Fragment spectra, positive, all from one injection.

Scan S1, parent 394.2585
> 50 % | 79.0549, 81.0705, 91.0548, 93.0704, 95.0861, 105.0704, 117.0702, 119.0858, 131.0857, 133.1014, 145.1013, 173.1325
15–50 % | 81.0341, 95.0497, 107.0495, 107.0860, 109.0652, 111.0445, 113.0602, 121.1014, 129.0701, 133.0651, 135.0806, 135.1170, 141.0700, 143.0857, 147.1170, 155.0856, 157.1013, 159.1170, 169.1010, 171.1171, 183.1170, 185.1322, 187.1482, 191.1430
Ion C22H36NO5+, likely [M+NH4]+ of C22H32O5; structure open. (p = 0.97). RT 9.3 min.
Peak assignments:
79.0549 C6H7+
81.0341 C5H5O+
81.0705 C6H9+
91.0548 C7H7+
93.0704 C7H9+
95.0497 C6H7O+
95.0861 C7H11+
105.0704 C8H9+
107.0495 C7H7O+
107.0860 C8H11+
109.0652 C7H9O+
111.0445 C6H7O2+
113.0602 C6H9O2+
117.0702 C9H9+
119.0858 C9H11+
121.1014 C9H13+
129.0701 C10H9+
131.0857 C10H11+
133.0651 C9H9O+
133.1014 C10H13+
135.0806 C9H11O+
135.1170 C10H15+
141.0700 C11H9+
143.0857 C11H11+
145.1013 C11H13+
147.1170 C11H15+
155.0856 C12H11+
157.1013 C12H13+
159.1170 C12H15+
169.1010 C13H13+
171.1171 C13H15+
173.1325 C13H17+
183.1170 C14H15+
185.1322 C14H17+
187.1482 C14H19+
191.1430 C13H19O+

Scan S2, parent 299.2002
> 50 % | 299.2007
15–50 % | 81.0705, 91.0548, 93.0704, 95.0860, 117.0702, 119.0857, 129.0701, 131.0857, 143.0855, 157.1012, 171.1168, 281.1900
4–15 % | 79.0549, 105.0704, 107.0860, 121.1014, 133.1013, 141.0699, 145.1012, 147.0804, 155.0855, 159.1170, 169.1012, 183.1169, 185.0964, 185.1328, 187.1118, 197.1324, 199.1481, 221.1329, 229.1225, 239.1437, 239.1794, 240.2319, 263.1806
Ion formula C20H27O2+; adduct and structure open. (p = 1.00). RT 8.8 min.
Peak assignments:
79.0549 C6H7+
81.0705 C6H9+
91.0548 C7H7+
93.0704 C7H9+
95.0860 C7H11+
105.0704 C8H9+
107.0860 C8H11+
117.0702 C9H9+
119.0857 C9H11+
121.1014 C9H13+
129.0701 C10H9+
131.0857 C10H11+
133.1013 C10H13+
141.0699 C11H9+
143.0855 C11H11+
145.1012 C11H13+
147.0804 C10H11O+
155.0855 C12H11+
157.1012 C12H13+
159.1170 C12H15+
169.1012 C13H13+
171.1168 C13H15+
183.1169 C14H15+
185.0964 C13H13O+
185.1328 C14H17+
187.1118 C13H15O+
197.1324 C15H17+
199.1481 C15H19+
221.1329 C17H17+
229.1225 C15H17O2+
239.1437 C17H19O+
239.1794 C18H23+
263.1806 C20H23+
281.1900 C20H25O+
299.2007 C20H27O2+ precursor

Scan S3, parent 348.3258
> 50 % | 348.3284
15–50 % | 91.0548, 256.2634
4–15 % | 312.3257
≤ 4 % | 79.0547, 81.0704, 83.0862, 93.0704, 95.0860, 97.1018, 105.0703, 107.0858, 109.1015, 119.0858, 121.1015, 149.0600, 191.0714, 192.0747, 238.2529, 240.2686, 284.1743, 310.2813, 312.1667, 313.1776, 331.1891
Ion formula C23H42NO+; adduct and structure open. Class: Benzene and substituted derivatives. (p = 1.00). RT 8.9 min.
Peak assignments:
91.0548 C7H7+
240.2686 C16H34N+
256.2634 C16H34NO+
348.3284 C23H42NO+ precursor

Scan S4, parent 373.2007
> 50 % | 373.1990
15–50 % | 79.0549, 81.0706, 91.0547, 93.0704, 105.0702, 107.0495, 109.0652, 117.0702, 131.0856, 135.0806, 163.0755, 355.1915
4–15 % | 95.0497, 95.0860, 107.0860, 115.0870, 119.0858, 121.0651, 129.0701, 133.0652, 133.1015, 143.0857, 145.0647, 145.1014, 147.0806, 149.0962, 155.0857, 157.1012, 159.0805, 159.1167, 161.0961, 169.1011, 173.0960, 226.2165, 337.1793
No annotation. RT 9.0 min.

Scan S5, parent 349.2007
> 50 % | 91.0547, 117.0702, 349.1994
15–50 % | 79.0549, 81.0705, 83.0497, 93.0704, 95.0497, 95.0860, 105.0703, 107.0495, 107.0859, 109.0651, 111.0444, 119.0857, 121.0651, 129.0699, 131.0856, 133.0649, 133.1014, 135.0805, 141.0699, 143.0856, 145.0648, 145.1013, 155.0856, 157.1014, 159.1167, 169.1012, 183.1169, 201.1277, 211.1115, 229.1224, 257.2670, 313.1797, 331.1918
Tentative: 2(3H)-Furanone, 5-[4-[1-(acetyloxy)-4-oxo-5-[(2Z)-2-penten-1-yl]-2-cyclopenten-1-yl]butyl]dihydro- (C20H28O5, [M+H]+), C1(=O)C=CC(CCCCC2CCC(=O)O2)(OC(C)=O)C1CC=CCC, or a close isomer. (Lipids and lipid-like molecules > Fatty Acyls). RT 8.9 min.
Peak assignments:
79.0549 C6H7+
81.0705 C6H9+
83.0497 C5H7O+
91.0547 C7H7+
93.0704 C7H9+
95.0497 C6H7O+
95.0860 C7H11+
105.0703 C8H9+
107.0495 C7H7O+
107.0859 C8H11+
109.0651 C7H9O+
117.0702 C9H9+
119.0857 C9H11+
121.0651 C8H9O+
129.0699 C10H9+
131.0856 C10H11+
133.0649 C9H9O+
133.1014 C10H13+
141.0699 C11H9+
143.0856 C11H11+
145.0648 C10H9O+
145.1013 C11H13+
155.0856 C12H11+
157.1014 C12H13+
159.1167 C12H15+
169.1012 C13H13+
349.1994 C20H29O5+ precursor

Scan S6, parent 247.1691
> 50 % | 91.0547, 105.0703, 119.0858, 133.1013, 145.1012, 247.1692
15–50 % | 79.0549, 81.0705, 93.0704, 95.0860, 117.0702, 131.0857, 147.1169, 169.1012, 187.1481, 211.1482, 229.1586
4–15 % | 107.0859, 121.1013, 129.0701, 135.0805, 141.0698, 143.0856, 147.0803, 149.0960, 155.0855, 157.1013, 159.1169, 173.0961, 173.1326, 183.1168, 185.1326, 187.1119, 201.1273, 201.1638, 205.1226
Ion formula C16H23O2+; adduct and structure open. (p = 1.00). RT 9.1 min.
Peak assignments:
79.0549 C6H7+
81.0705 C6H9+
91.0547 C7H7+
93.0704 C7H9+
95.0860 C7H11+
105.0703 C8H9+
107.0859 C8H11+
117.0702 C9H9+
119.0858 C9H11+
121.1013 C9H13+
129.0701 C10H9+
131.0857 C10H11+
133.1013 C10H13+
135.0805 C9H11O+
143.0856 C11H11+
145.1012 C11H13+
147.0803 C10H11O+
147.1169 C11H15+
149.0960 C10H13O+
157.1013 C12H13+
159.1169 C12H15+
169.1012 C13H13+
173.0961 C12H13O+
173.1326 C13H17+
183.1168 C14H15+
185.1326 C14H17+
187.1119 C13H15O+
187.1481 C14H19+
201.1273 C14H17O+
201.1638 C15H21+
205.1226 C13H17O2+
211.1482 C16H19+
229.1586 C16H21O+
247.1692 C16H23O2+ precursor

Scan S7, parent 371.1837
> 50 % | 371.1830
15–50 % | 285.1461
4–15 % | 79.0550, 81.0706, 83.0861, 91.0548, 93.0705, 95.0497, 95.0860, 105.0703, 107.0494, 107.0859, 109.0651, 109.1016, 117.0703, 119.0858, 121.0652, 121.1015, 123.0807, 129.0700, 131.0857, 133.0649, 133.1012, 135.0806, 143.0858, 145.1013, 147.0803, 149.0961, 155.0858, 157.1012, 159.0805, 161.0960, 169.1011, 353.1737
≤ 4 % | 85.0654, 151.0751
Ion formula C20H28NaO5+; adduct and structure open. This ion alone may not settle the call. (p = 0.93). RT 8.9 min.
Peak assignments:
79.0550 C6H7+
81.0706 C6H9+
83.0861 C6H11+
85.0654 C5H9O+
91.0548 C7H7+
93.0705 C7H9+
95.0497 C6H7O+
95.0860 C7H11+
105.0703 C8H9+
107.0494 C7H7O+
107.0859 C8H11+
109.0651 C7H9O+
109.1016 C8H13+
117.0703 C9H9+
119.0858 C9H11+
121.0652 C8H9O+
121.1015 C9H13+
123.0807 C8H11O+
129.0700 C10H9+
131.0857 C10H11+
133.0649 C9H9O+
133.1012 C10H13+
135.0806 C9H11O+
143.0858 C11H11+
145.1013 C11H13+
147.0803 C10H11O+
149.0961 C10H13O+
151.0751 C9H11O2+
155.0858 C12H11+
157.1012 C12H13+
159.0805 C11H11O+
161.0960 C11H13O+
169.1011 C13H13+
285.1461 C16H22NaO3+
353.1737 C20H26NaO4+
371.1830 C20H28NaO5+ precursor

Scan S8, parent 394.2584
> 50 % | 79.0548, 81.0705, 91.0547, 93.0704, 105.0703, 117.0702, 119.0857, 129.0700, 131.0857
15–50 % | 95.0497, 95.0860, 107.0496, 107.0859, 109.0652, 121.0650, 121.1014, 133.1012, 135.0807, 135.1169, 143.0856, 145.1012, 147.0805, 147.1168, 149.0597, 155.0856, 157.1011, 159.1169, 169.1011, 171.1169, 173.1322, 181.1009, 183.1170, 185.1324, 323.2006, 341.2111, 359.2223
Ion C22H36NO5+, likely [M+NH4]+ of C22H32O5; structure open. (p = 0.94). RT 8.9 min.
Peak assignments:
79.0548 C6H7+
81.0705 C6H9+
91.0547 C7H7+
93.0704 C7H9+
95.0497 C6H7O+
95.0860 C7H11+
105.0703 C8H9+
107.0496 C7H7O+
107.0859 C8H11+
109.0652 C7H9O+
117.0702 C9H9+
119.0857 C9H11+
121.0650 C8H9O+
121.1014 C9H13+
129.0700 C10H9+
131.0857 C10H11+
133.1012 C10H13+
135.0807 C9H11O+
135.1169 C10H15+
143.0856 C11H11+
145.1012 C11H13+
147.0805 C10H11O+
147.1168 C11H15+
149.0597 C9H9O2+
155.0856 C12H11+
157.1011 C12H13+
159.1169 C12H15+
169.1011 C13H13+
171.1169 C13H15+
173.1322 C13H17+
181.1009 C14H13+
183.1170 C14H15+
185.1324 C14H17+
323.2006 C22H27O2+
341.2111 C22H29O3+
359.2223 C22H31O4+

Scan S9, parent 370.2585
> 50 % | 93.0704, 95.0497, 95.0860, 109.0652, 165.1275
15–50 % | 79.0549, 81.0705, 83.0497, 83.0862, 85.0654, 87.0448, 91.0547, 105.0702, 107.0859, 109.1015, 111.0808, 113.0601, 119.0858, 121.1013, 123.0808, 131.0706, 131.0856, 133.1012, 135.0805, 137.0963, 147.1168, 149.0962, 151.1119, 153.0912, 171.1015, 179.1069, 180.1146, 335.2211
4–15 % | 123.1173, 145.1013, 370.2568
Ion C20H36NO5+, likely [M+NH4]+ of C20H32O5; structure open. (p = 0.95). RT 9.0 min.
Peak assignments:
79.0549 C6H7+
81.0705 C6H9+
83.0497 C5H7O+
83.0862 C6H11+
85.0654 C5H9O+
87.0448 C4H7O2+
91.0547 C7H7+
93.0704 C7H9+
95.0497 C6H7O+
95.0860 C7H11+
105.0702 C8H9+
107.0859 C8H11+
109.0652 C7H9O+
109.1015 C8H13+
111.0808 C7H11O+
113.0601 C6H9O2+
119.0858 C9H11+
121.1013 C9H13+
123.0808 C8H11O+
123.1173 C9H15+
131.0706 C6H11O3+
131.0856 C10H11+
133.1012 C10H13+
135.0805 C9H11O+
137.0963 C9H13O+
145.1013 C11H13+
147.1168 C11H15+
149.0962 C10H13O+
151.1119 C10H15O+
153.0912 C9H13O2+
165.1275 C11H17O+
171.1015 C9H15O3+
179.1069 C11H15O2+
180.1146 C11H16O2+•
370.2568 C20H36NO5+ precursor

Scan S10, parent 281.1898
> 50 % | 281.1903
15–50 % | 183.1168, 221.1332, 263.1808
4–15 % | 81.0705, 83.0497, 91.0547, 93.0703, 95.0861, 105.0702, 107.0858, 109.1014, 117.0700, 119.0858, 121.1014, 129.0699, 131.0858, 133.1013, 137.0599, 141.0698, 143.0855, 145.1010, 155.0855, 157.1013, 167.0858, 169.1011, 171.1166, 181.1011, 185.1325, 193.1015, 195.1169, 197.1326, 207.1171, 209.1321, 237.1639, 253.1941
Ion formula C20H25O+; adduct and structure open. (p = 0.99). RT 9.2 min.
Peak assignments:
81.0705 C6H9+
83.0497 C5H7O+
91.0547 C7H7+
93.0703 C7H9+
95.0861 C7H11+
105.0702 C8H9+
107.0858 C8H11+
109.1014 C8H13+
117.0700 C9H9+
119.0858 C9H11+
121.1014 C9H13+
129.0699 C10H9+
131.0858 C10H11+
133.1013 C10H13+
141.0698 C11H9+
143.0855 C11H11+
145.1010 C11H13+
155.0855 C12H11+
157.1013 C12H13+
167.0858 C13H11+
169.1011 C13H13+
171.1166 C13H15+
181.1011 C14H13+
183.1168 C14H15+
185.1325 C14H17+
193.1015 C15H13+
195.1169 C15H15+
197.1326 C15H17+
207.1171 C16H15+
209.1321 C16H17+
221.1332 C17H17+
237.1639 C18H21+
263.1808 C20H23+
281.1903 C20H25O+ precursor

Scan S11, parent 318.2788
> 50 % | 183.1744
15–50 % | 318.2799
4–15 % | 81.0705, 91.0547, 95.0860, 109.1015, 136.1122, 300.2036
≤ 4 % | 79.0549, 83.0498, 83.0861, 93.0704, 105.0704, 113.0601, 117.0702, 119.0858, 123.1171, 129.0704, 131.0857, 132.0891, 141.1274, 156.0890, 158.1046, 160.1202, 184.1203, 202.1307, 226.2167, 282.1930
Ion formula C21H36NO+; adduct and structure open. (p = 0.97). RT 9.2 min.
Peak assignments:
81.0705 C6H9+
91.0547 C7H7+
95.0860 C7H11+
109.1015 C8H13+
136.1122 C9H14N+
183.1744 C12H23O+
318.2799 C21H36NO+ precursor

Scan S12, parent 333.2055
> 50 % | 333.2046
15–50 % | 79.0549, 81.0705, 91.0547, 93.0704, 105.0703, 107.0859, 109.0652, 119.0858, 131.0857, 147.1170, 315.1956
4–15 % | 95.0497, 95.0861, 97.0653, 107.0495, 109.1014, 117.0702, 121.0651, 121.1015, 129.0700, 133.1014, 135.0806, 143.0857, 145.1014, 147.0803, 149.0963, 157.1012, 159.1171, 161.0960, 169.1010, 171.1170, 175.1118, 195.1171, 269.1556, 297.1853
Tentative: 5-[2-(furan-3-yl)ethyl]-8a-(hydroxymethyl)-5,6-dimethyl-3,4,4a,6,7,8-hexahydronaphthalene-1-carboxylic acid (C20H28O4, [M+H]+), C1C=C(C(=O)O)C2(CO)CCC(C)C(C)(CCc3ccoc3)C2C1, or a close isomer. The spectrum does not separate it from 5-[2-(furan-3-yl)ethyl]-8-hydroxy-5,6,8a-trimethyl-3,4,4a,6,7,8-hexahydronaphthalene-1-carboxylic acid (CC1CC(O)C2(C)C(C(=O)O)=CCCC2C1(C)CCc1ccoc1). Compound class: Lipids and lipid-like molecules > Prenol lipids. RT 8.9 min.
Peak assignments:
79.0549 C6H7+
81.0705 C6H9+
91.0547 C7H7+
93.0704 C7H9+
95.0497 C6H7O+
95.0861 C7H11+
105.0703 C8H9+
107.0495 C7H7O+
107.0859 C8H11+
109.1014 C8H13+
117.0702 C9H9+
119.0858 C9H11+
121.0651 C8H9O+
121.1015 C9H13+
129.0700 C10H9+
131.0857 C10H11+
133.1014 C10H13+
135.0806 C9H11O+
143.0857 C11H11+
145.1014 C11H13+
147.0803 C10H11O+
147.1170 C11H15+
149.0963 C10H13O+
157.1012 C12H13+
159.1171 C12H15+
161.0960 C11H13O+
169.1010 C13H13+
297.1853 C20H25O2+
315.1956 C20H27O3+
333.2046 C20H29O4+ precursor

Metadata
Species named by the depositors: Lingulodinium
Mass spectrometer: Q Exactive
Preparation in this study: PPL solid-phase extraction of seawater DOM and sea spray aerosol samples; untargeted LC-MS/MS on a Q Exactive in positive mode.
Run details: method: positive mode; setting: coastal pier, red tide bloom; material: seawater dissolved organic matter (PPL extracted)
Dataset: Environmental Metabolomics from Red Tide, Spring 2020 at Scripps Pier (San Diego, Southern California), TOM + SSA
